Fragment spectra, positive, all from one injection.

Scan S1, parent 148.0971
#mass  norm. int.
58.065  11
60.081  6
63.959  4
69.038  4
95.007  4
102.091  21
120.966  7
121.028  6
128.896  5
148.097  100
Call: Ion formula C6H14NO3+; adduct and structure open. (p = 1.00). It comes off at 304 s.
Peak formulas, by exact mass: m/z 58.065 C3H8N+ (loss of C3H6O3) | m/z 60.081 C3H10N+ (loss of C3H4O3) | m/z 102.091 C5H12NO+ (loss of CH2O2) | m/z 148.097 C6H14NO3+ precursor

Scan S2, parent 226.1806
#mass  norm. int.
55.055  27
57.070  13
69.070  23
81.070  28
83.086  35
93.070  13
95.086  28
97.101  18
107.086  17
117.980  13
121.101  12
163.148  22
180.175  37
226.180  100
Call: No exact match. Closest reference: FA 13:1;O2 ([M+H-H2O]+ 227.1642), shifted by -0.9840 (+HN -O). Ion formula C13H24NO2+. Suggests O replaced by NH (such as acid to amide). The formula is firmer than the structure. It comes off at 325 s.
Peak formulas, by exact mass: m/z 55.055 C4H7+ (loss of C9H17NO2) | m/z 57.070 C4H9+ (loss of C9H15NO2) | m/z 69.070 C5H9+ (loss of C8H15NO2) | m/z 81.070 C6H9+ (loss of C7H15NO2) | m/z 83.086 C6H11+ (loss of C7H13NO2) | m/z 93.070 C7H9+ (loss of C6H15NO2) | m/z 95.086 C7H11+ (loss of C6H13NO2) | m/z 97.101 C7H13+ (loss of C6H11NO2) | m/z 107.086 C8H11+ (loss of C5H13NO2) | m/z 121.101 C9H13+ (loss of C4H11NO2) | m/z 163.148 C12H19+ (loss of CH5NO2) | m/z 180.175 C12H22N+ (loss of CH2O2) | m/z 226.180 C13H24NO2+ precursor

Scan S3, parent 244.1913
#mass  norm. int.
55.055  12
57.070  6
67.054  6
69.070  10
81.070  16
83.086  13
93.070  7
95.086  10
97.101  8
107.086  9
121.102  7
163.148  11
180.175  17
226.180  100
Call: C13H26NO3+; most likely C13H25NO3 as [M+H]+. No structure assigned. Likely class: Fatty Acyls. (p = 0.98). It comes off at 325 s.
Ranked candidates for C13H25NO3 [M+H]+: 13-amino-13-oxotridecanoic acid, NC(=O)CCCCCCCCCCCC(=O)O (in silico): 0.21 | other: 0.79
Peak formulas, by exact mass: m/z 55.055 C4H7+ (loss of C9H19NO3) | m/z 57.070 C4H9+ (loss of C9H17NO3) | m/z 67.054 C5H7+ (loss of C8H19NO3) | m/z 69.070 C5H9+ (loss of C8H17NO3) | m/z 81.070 C6H9+ (loss of C7H17NO3) | m/z 83.086 C6H11+ (loss of C7H15NO3) | m/z 93.070 C7H9+ (loss of C6H17NO3) | m/z 95.086 C7H11+ (loss of C6H15NO3) | m/z 97.101 C7H13+ (loss of C6H13NO3) | m/z 107.086 C8H11+ (loss of C5H15NO3) | m/z 121.102 C9H13+ (loss of C4H13NO3) | m/z 163.148 C12H19+ (loss of CH7NO3) | m/z 180.175 C12H22N+ (loss of CH2O2 + H2O) | m/z 226.180 C13H24NO2+ (loss of H2O)

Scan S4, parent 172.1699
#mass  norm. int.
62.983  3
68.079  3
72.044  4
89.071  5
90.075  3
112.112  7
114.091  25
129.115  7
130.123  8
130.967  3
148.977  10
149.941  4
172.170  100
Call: C10H22NO+; most likely C10H21NO as [M+H]+. No structure assigned. (p = 0.95). It comes off at 337 s.
Ranked candidates for C10H21NO [M+H]+: WS-23, CNC(=O)C(C)(C(C)C)C(C)C: 0.36 | 2,3-dimethyl-N-(2-methylpropyl)butanamide, CC(C)CNC(=O)C(C)C(C)C: 0.03 | other: 0.61
Peak formulas, by exact mass: m/z 72.044 C3H6NO+ (loss of C7H16) | m/z 112.112 C7H14N+ (loss of C3H8O) | m/z 114.091 C6H12NO+ (loss of C4H10) | m/z 130.123 C7H16NO+ (loss of C3H6) | m/z 172.170 C10H22NO+ precursor

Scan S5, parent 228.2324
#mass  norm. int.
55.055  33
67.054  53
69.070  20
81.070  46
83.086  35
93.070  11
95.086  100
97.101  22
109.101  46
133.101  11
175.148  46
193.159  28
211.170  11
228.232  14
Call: Ion formula C14H30NO+; adduct and structure open. (p = 0.97). It comes off at 352 s.
Peak formulas, by exact mass: m/z 55.055 C4H7+ (loss of C10H23NO) | m/z 67.054 C5H7+ (loss of C9H23NO) | m/z 69.070 C5H9+ (loss of C9H21NO) | m/z 81.070 C6H9+ (loss of C8H21NO) | m/z 83.086 C6H11+ (loss of C8H19NO) | m/z 93.070 C7H9+ (loss of C7H21NO) | m/z 95.086 C7H11+ (loss of C7H19NO) | m/z 97.101 C7H13+ (loss of C7H17NO) | m/z 109.101 C8H13+ (loss of C6H17NO) | m/z 228.232 C14H30NO+ precursor

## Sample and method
Sample origin: Homo sapiens
Acquired on: Q Exactive
This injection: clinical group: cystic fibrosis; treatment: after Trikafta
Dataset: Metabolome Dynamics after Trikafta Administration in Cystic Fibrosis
